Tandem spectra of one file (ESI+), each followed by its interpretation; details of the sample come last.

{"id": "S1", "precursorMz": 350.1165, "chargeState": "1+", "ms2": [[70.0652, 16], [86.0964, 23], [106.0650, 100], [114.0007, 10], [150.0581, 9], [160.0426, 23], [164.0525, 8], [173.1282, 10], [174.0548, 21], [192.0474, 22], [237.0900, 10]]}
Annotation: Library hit: Ampicillin; C16H19N3O4S; [M+H]+; CC1(C)SC2C(N=C(O)C(N)c3ccccc3)C(=O)N2C1C(=O)O. Belongs to Organoheterocyclic compounds > Lactams. It comes off at 2.9 min.
Assigned peaks: 192.0474 = C10H10NOS+ | 174.0548 = C10H8NO2+ | 164.0525 = C9H10NS+ | 160.0426 = C6H10NO2S+ | 114.0007 = C4H4NOS+ | 106.0650 = C7H8N+ (*C(N)c1ccccc1) | 70.0652 = C4H8N+

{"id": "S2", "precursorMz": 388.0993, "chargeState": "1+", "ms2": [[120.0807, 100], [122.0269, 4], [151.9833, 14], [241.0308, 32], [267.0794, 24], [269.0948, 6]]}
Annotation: C15H22N3O5S2+; most likely C15H21N3O5S2 as [M+H]+. No structure assigned. Likely class: Carboxylic acids and derivatives. Estimated probability 0.98. It comes off at 2.8 min.
Structure candidates for C15H21N3O5S2 [M+H]+, most likely first: NC(CSSCC(NC(=O)C(N)Cc1ccccc1)C(=O)O)C(=O)O (in silico) (0.20) | something else (0.80)
Assigned peaks: 269.0948 = C12H17N2O3S+ | 267.0794 = C12H15N2O3S+ | 151.9833 = C3H6NO2S2+ | 122.0269 = C3H8NO2S+ | 120.0807 = C8H10N+

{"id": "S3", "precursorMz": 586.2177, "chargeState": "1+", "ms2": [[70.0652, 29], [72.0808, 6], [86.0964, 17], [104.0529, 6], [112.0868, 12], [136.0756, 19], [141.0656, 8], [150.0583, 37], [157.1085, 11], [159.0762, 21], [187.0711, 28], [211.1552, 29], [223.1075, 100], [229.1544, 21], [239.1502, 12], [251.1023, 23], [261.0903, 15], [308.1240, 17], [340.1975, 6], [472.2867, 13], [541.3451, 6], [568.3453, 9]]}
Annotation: C24H36N5O10S+; most likely C24H35N5O10S as [M+H]+. No structure assigned. Likely class: Polypeptides. Estimated probability 0.92. It comes off at 2.7 min.
Structure candidates for C24H35N5O10S [M+H]+, most likely first: CSCCC(NC(=O)C(CCC(=O)O)NC(=O)CNC(=O)C(Cc1ccc(O)cc1)NC(=O)C(N)CO)C(=O)O (in silico) (0.22) | something else (0.78)
Assigned peaks: 308.1240 = C14H18N3O5+ | 251.1023 = C12H15N2O4+ | 239.1502 = C11H19N4O2+ | 229.1544 = C11H21N2O3+ | 223.1075 = C11H15N2O3+ | 211.1552 = C10H19N4O+ | 187.0711 = C7H11N2O4+ | 159.0762 = C6H11N2O3+ | 157.1085 = C6H13N4O+ | 150.0583 = C5H12NO2S+ | 141.0656 = C6H9N2O2+ | 136.0756 = C8H10NO+ | 112.0868 = C5H10N3+ | 104.0529 = C4H10NS+ | 86.0964 = C5H12N+ | 72.0808 = C4H10N+ | 70.0652 = C4H8N+

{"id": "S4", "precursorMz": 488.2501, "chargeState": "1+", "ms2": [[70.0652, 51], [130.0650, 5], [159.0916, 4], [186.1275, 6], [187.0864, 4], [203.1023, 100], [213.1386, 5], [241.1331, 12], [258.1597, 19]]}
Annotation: The ion is C24H34N5O6+. Estimated probability 1.00. It comes off at 2.9 min.
Assigned peaks: 258.1597 = C15H20N3O+ | 241.1331 = C15H17N2O+ | 213.1386 = C14H17N2+ | 203.1023 = C8H15N2O4+ | 187.0864 = C11H11N2O+ | 186.1275 = C13H16N+ | 159.0916 = C10H11N2+ | 130.0650 = C9H8N+ | 70.0652 = C4H8N+

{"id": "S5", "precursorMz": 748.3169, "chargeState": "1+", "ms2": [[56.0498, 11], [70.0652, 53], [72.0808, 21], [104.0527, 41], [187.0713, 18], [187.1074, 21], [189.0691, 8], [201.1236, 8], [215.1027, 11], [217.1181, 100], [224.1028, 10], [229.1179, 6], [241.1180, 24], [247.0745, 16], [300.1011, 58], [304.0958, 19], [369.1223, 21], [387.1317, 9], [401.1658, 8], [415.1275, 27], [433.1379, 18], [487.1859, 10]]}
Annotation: C30H50N7O13S+; most likely C30H49N7O13S as [M+H]+. No structure assigned. Estimated probability 0.92. It comes off at 2.9 min.
Assigned peaks: 487.1859 = C20H31N4O8S+ | 387.1317 = C14H27O10S+ | 241.1180 = C11H17N2O4+ | 229.1179 = C10H17N2O4+ | 224.1028 = C10H14N3O3+ | 217.1181 = C9H17N2O4+ | 215.1027 = C9H15N2O4+ | 201.1236 = C9H17N2O3+ | 187.1074 = C8H15N2O3+ | 187.0713 = C7H11N2O4+ | 104.0527 = C4H10NS+ | 72.0808 = C4H10N+ | 70.0652 = C4H8N+ | 56.0498 = C3H6N+

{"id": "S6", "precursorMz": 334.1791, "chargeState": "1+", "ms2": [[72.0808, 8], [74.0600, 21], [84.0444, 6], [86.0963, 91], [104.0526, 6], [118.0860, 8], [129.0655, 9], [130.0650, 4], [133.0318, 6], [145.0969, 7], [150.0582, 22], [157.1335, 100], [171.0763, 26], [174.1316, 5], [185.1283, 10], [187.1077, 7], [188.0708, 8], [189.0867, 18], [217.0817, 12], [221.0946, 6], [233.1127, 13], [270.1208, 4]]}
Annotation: C14H28N3O4S+; most likely C14H27N3O4S as [M+H]+. No structure assigned. Estimated probability 0.94. It comes off at 2.9 min.
Structure candidates for C14H27N3O4S [M+H]+, most likely first: Ala-Ile-Met, CCC(C)C(NC(=O)C(C)N)C(=O)NC(CCSC)C(=O)O (0.30) | Ala-Leu-Met, CSCCC(NC(=O)C(CC(C)C)NC(=O)C(C)N)C(=O)O (0.08) | something else (0.62)
Assigned peaks: 221.0946 = C8H17N2O3S+ | 189.0867 = C7H13N2O4+ | 187.1077 = C8H15N2O3+ | 185.1283 = C9H17N2O2+ | 174.1316 = C9H20NS+ | 171.0763 = C7H11N2O3+ | 157.1335 = C8H17N2O+ | 150.0582 = C5H12NO2S+ | 145.0969 = C6H13N2O2+ | 133.0318 = C5H9O2S+ | 130.0650 = C9H8N+ | 129.0655 = C5H9N2O2+ | 118.0860 = C5H12NO2+ | 104.0526 = C4H10NS+ | 86.0963 = C5H12N+ | 84.0444 = C4H6NO+ | 74.0600 = C3H8NO+ | 72.0808 = C4H10N+

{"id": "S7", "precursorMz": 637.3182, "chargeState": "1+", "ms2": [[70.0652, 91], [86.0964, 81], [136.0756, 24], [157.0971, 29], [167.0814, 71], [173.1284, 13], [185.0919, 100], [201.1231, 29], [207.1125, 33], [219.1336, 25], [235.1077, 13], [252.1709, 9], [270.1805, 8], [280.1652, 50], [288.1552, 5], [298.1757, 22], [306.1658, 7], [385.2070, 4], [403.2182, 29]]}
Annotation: C29H45N6O10+; most likely C29H44N6O10 as [M+H]+. No structure assigned. Likely class: Polypeptides. Estimated probability 0.99. It comes off at 2.9 min.
Assigned peaks: 403.2182 = C17H31N4O7+ | 306.1658 = C12H24N3O6+ | 298.1757 = C14H24N3O4+ | 288.1552 = C12H22N3O5+ | 280.1652 = C14H22N3O3+ | 270.1805 = C13H24N3O3+ | 252.1709 = C13H22N3O2+ | 235.1077 = C12H15N2O3+ | 219.1336 = C9H19N2O4+ | 207.1125 = C11H15N2O2+ | 201.1231 = C9H17N2O3+ | 185.0919 = C8H13N2O3+ | 173.1284 = C8H17N2O2+ | 167.0814 = C8H11N2O2+ | 157.0971 = C7H13N2O2+ | 136.0756 = C8H10NO+ | 86.0964 = C5H12N+ | 70.0652 = C4H8N+

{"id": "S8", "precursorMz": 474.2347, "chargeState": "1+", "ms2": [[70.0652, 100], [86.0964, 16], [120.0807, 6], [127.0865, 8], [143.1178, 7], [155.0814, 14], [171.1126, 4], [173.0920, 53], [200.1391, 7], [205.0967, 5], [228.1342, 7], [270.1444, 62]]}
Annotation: C23H32N5O6+; most likely C23H31N5O6 as [M+H]+. No structure assigned. Likely class: Polypeptides. Estimated probability 1.00. It comes off at 2.8 min.
Structure candidates for C23H31N5O6 [M+H]+, most likely first: NC(Cc1ccccc1)C(=O)NCC(=O)N1CCCC1C(=O)N1CCCC1C(=O)NCC(=O)O (in silico) (0.20) | something else (0.80)
Assigned peaks: 270.1444 = C12H20N3O4+ | 228.1342 = C10H18N3O3+ | 205.0967 = C11H13N2O2+ | 200.1391 = C9H18N3O2+ | 173.0920 = C7H13N2O3+ | 171.1126 = C8H15N2O2+ | 155.0814 = C7H11N2O2+ | 143.1178 = C7H15N2O+ | 127.0865 = C6H11N2O+ | 120.0807 = C8H10N+ | 86.0964 = C5H12N+ | 70.0652 = C4H8N+

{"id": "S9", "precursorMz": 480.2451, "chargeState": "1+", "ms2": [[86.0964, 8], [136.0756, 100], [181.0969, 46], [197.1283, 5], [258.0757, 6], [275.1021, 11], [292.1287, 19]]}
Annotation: C22H34N5O7+; most likely C22H33N5O7 as [M+H]+. No structure assigned. Likely class: Polypeptides. Estimated probability 0.99. It comes off at 2.8 min.
Assigned peaks: 292.1287 = C14H18N3O4+ | 275.1021 = C14H15N2O4+ | 258.0757 = C14H12NO4+ | 197.1283 = C10H17N2O2+ | 181.0969 = C9H13N2O2+ | 136.0756 = C8H10NO+ | 86.0964 = C5H12N+

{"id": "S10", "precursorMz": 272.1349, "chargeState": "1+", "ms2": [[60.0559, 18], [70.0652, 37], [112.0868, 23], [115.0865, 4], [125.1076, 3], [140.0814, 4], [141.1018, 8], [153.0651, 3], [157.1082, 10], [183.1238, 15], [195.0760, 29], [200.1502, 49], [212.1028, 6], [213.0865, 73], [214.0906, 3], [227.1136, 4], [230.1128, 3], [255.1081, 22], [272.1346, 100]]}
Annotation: Ion formula probably C10H18N5O4+. Estimated probability 0.68. It comes off at 2.9 min.
Assigned peaks: 272.1346 = C10H18N5O4+ (precursor) | 255.1081 = C10H15N4O4+ (NH3 lost) | 230.1128 = C9H16N3O4+ (CH2N2 lost) | 227.1136 = C9H15N4O3+ (CH3NO lost) | 213.0865 = C9H13N2O4+ (CH5N3 lost) | 212.1028 = C9H14N3O3+ (CH4N2O lost) | 200.1502 = C8H18N5O+ (C2O3 lost) | 195.0760 = C9H11N2O3+ (CH7N3O lost) | 183.1238 = C8H15N4O+ (C2H3NO3 lost) | 157.1082 = C6H13N4O+ | 153.0651 = C7H9N2O2+ | 141.1018 = C7H13N2O+ | 140.0814 = C6H10N3O+ | 125.1076 = C7H13N2+ | 115.0865 = C5H11N2O+ | 112.0868 = C5H10N3+ | 70.0652 = C4H8N+

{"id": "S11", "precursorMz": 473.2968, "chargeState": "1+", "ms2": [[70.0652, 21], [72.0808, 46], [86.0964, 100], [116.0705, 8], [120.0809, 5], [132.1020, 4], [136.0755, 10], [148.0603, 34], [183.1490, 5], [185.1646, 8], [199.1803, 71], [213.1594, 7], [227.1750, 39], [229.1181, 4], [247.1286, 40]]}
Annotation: The ion is C22H41N4O7+. Estimated probability 1.00. It comes off at 2.9 min.
Assigned peaks: 247.1286 = C10H19N2O5+ | 229.1181 = C10H17N2O4+ | 227.1750 = C12H23N2O2+ | 213.1594 = C11H21N2O2+ | 199.1803 = C11H23N2O+ | 185.1646 = C10H21N2O+ | 183.1490 = C10H19N2O+ | 148.0603 = C5H10NO4+ | 136.0755 = C8H10NO+ | 132.1020 = C6H14NO2+ | 120.0809 = C8H10N+ | 116.0705 = C5H10NO2+ | 86.0964 = C5H12N+ | 72.0808 = C4H10N+ | 70.0652 = C4H8N+

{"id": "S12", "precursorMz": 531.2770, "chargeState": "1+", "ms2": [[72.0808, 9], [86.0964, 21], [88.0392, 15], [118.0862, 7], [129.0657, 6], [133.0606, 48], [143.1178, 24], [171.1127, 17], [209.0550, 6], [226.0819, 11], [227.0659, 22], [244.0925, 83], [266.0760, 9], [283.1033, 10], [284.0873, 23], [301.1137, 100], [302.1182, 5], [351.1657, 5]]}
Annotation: C22H39N6O9+; most likely C22H38N6O9 as [M+H]+. No structure assigned. Likely class: Carboxylic acids and derivatives. Estimated probability 0.99. It comes off at 2.9 min.
Assigned peaks: 301.1137 = C11H17N4O6+ | 284.0873 = C11H14N3O6+ | 244.0925 = C9H14N3O5+ | 227.0659 = C9H11N2O5+ | 226.0819 = C9H12N3O4+ | 209.0550 = C9H9N2O4+ | 171.1127 = C8H15N2O2+ | 143.1178 = C7H15N2O+ | 133.0606 = C4H9N2O3+ | 129.0657 = C5H9N2O2+ | 118.0862 = C5H12NO2+ | 88.0392 = C3H6NO2+ | 86.0964 = C5H12N+ | 72.0808 = C4H10N+

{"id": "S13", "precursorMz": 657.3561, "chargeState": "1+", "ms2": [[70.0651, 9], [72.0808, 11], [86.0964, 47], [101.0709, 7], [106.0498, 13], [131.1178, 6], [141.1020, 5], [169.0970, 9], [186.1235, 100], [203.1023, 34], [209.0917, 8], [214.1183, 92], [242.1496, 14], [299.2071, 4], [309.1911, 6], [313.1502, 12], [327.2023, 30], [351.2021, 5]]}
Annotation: The ion is C28H49N8O10+. Estimated probability 0.96. It comes off at 2.8 min.
Assigned peaks: 299.2071 = C14H27N4O3+ | 242.1496 = C11H20N3O3+ | 214.1183 = C9H16N3O3+ | 209.0917 = C10H13N2O3+ | 203.1023 = C8H15N2O4+ | 186.1235 = C8H16N3O2+ | 169.0970 = C8H13N2O2+ | 141.1020 = C7H13N2O+ | 131.1178 = C6H15N2O+ | 106.0498 = C3H8NO3+ | 101.0709 = C4H9N2O+ | 86.0964 = C5H12N+ | 72.0808 = C4H10N+ | 70.0651 = C4H8N+

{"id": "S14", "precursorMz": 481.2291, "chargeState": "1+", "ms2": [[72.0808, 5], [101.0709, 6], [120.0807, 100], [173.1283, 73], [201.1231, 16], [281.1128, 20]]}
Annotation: C22H33N4O8+; most likely C22H32N4O8 as [M+H]+. No structure assigned. Likely class: Polypeptides. Estimated probability 0.99. It comes off at 2.9 min.
Structure candidates for C22H32N4O8 [M+H]+, most likely first: CC(C)CC(NC(=O)C(N)CO)C(=O)NC(Cc1ccccc1)C(=O)NC(CC(=O)O)C(=O)O (in silico) (0.15) | CCC(C)C(NC(=O)C(N)CO)C(=O)NC(Cc1ccccc1)C(=O)NC(CC(=O)O)C(=O)O (in silico) (0.06) | something else (0.79)
Assigned peaks: 281.1128 = C13H17N2O5+ | 201.1231 = C9H17N2O3+ | 173.1283 = C8H17N2O2+ | 120.0807 = C8H10N+ | 101.0709 = C4H9N2O+ | 72.0808 = C4H10N+

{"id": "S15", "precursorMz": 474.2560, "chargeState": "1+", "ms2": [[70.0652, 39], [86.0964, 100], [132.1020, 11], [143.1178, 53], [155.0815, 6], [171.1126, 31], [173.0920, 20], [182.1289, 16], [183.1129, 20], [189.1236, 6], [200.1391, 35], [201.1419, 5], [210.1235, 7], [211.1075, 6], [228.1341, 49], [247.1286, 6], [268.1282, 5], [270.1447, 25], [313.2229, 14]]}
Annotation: C20H36N5O8+; most likely C20H35N5O8 as [M+H]+. No structure assigned. Likely class: Polypeptides. Estimated probability 0.90. It comes off at 2.8 min.
Assigned peaks: 313.2229 = C15H29N4O3+ | 270.1447 = C12H20N3O4+ | 268.1282 = C12H18N3O4+ | 247.1286 = C10H19N2O5+ | 228.1341 = C10H18N3O3+ | 211.1075 = C10H15N2O3+ | 210.1235 = C10H16N3O2+ | 200.1391 = C9H18N3O2+ | 189.1236 = C8H17N2O3+ | 183.1129 = C9H15N2O2+ | 182.1289 = C9H16N3O+ | 173.0920 = C7H13N2O3+ | 171.1126 = C8H15N2O2+ | 155.0815 = C7H11N2O2+ | 143.1178 = C7H15N2O+ | 132.1020 = C6H14NO2+ | 86.0964 = C5H12N+ | 70.0652 = C4H8N+

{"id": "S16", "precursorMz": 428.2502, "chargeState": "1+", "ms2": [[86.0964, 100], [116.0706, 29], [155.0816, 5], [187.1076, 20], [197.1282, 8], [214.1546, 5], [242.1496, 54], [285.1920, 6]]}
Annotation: C19H34N5O6+; most likely C19H33N5O6 as [M+H]+. No structure assigned. Estimated probability 0.99. It comes off at 2.9 min.
Assigned peaks: 285.1920 = C13H25N4O3+ | 242.1496 = C11H20N3O3+ | 214.1546 = C10H20N3O2+ | 197.1282 = C10H17N2O2+ | 187.1076 = C8H15N2O3+ | 155.0816 = C7H11N2O2+ | 116.0706 = C5H10NO2+ | 86.0964 = C5H12N+

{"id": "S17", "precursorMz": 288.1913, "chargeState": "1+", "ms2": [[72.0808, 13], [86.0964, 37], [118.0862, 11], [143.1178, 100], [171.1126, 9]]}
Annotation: C13H26N3O4+; most likely C13H25N3O4 as [M+H]+. No structure assigned. Estimated probability 0.99. It comes off at 2.9 min.
Structure candidates for C13H25N3O4 [M+H]+, most likely first: Gly-Ile-Val, CCC(C)C(NC(=O)CN)C(=O)NC(C(=O)O)C(C)C (0.23) | Gly-Leu-Val, CC(C)CC(NC(=O)CN)C(=O)NC(C(=O)O)C(C)C (0.07) | something else (0.70)
Assigned peaks: 171.1126 = C8H15N2O2+ | 143.1178 = C7H15N2O+ | 118.0862 = C5H12NO2+ | 86.0964 = C5H12N+ | 72.0808 = C4H10N+

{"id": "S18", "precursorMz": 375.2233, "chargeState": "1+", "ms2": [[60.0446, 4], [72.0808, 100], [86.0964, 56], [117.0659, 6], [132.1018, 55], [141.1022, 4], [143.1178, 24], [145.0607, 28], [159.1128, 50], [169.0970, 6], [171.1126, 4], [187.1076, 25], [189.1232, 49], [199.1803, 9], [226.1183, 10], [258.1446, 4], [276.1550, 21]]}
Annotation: C16H31N4O6+; most likely C16H30N4O6 as [M+H]+. No structure assigned. Estimated probability 0.94. It comes off at 2.8 min.
Assigned peaks: 276.1550 = C11H22N3O5+ (C5H9NO lost) | 258.1446 = C11H20N3O4+ | 226.1183 = C10H16N3O3+ | 199.1803 = C11H23N2O+ | 189.1232 = C8H17N2O3+ | 187.1076 = C8H15N2O3+ | 171.1126 = C8H15N2O2+ | 169.0970 = C8H13N2O2+ | 159.1128 = C7H15N2O2+ | 145.0607 = C5H9N2O3+ | 143.1178 = C7H15N2O+ | 141.1022 = C7H13N2O+ | 132.1018 = C6H14NO2+ | 117.0659 = C4H9N2O2+ | 86.0964 = C5H12N+ | 72.0808 = C4H10N+ | 60.0446 = C2H6NO+

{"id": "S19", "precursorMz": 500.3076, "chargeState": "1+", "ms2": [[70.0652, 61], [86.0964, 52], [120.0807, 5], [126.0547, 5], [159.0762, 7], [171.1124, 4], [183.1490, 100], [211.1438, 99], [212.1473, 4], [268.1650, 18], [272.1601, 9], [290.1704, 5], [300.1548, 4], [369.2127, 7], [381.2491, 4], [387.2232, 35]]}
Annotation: C23H42N5O7+; most likely C23H41N5O7 as [M+H]+. No structure assigned. Likely class: Polypeptides. Estimated probability 0.97. It comes off at 2.9 min.
Assigned peaks: 387.2232 = C17H31N4O6+ | 381.2491 = C19H33N4O4+ | 369.2127 = C17H29N4O5+ | 300.1548 = C13H22N3O5+ | 290.1704 = C12H24N3O5+ | 272.1601 = C12H22N3O4+ | 268.1650 = C13H22N3O3+ | 211.1438 = C11H19N2O2+ | 183.1490 = C10H19N2O+ | 171.1124 = C8H15N2O2+ | 159.0762 = C6H11N2O3+ | 126.0547 = C6H8NO2+ | 120.0807 = C8H10N+ | 86.0964 = C5H12N+ | 70.0652 = C4H8N+

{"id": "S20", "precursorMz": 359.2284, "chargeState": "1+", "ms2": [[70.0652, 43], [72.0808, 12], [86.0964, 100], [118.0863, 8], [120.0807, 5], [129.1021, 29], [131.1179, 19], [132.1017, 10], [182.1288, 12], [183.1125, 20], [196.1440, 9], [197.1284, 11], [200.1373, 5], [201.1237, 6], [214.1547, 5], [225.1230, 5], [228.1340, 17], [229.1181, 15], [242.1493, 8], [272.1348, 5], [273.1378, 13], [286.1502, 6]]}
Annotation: C16H31N4O5+; most likely C16H30N4O5 as [M+H]+. No structure assigned. Estimated probability 0.95. It comes off at 2.9 min.
Assigned peaks: 242.1493 = C11H20N3O3+ | 229.1181 = C10H17N2O4+ | 228.1340 = C10H18N3O3+ | 225.1230 = C11H17N2O3+ | 214.1547 = C10H20N3O2+ | 201.1237 = C9H17N2O3+ | 197.1284 = C10H17N2O2+ | 196.1440 = C10H18N3O+ | 183.1125 = C9H15N2O2+ | 182.1288 = C9H16N3O+ | 132.1017 = C6H14NO2+ | 131.1179 = C6H15N2O+ | 129.1021 = C6H13N2O+ | 120.0807 = C8H10N+ | 118.0863 = C5H12NO2+ | 86.0964 = C5H12N+ | 72.0808 = C4H10N+ | 70.0652 = C4H8N+

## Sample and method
Source given for the study: Mammalia
Acquired on: Q Exactive
Preparation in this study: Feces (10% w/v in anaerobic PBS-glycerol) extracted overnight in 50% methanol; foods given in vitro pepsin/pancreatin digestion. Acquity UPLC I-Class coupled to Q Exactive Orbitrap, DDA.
Sample metadata: extract: 50% methanol; method: LC-MS/MS, Q Exactive, DDA; material: in vitro digested food
Data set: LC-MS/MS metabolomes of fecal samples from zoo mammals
Keywords: Feces
MassIVE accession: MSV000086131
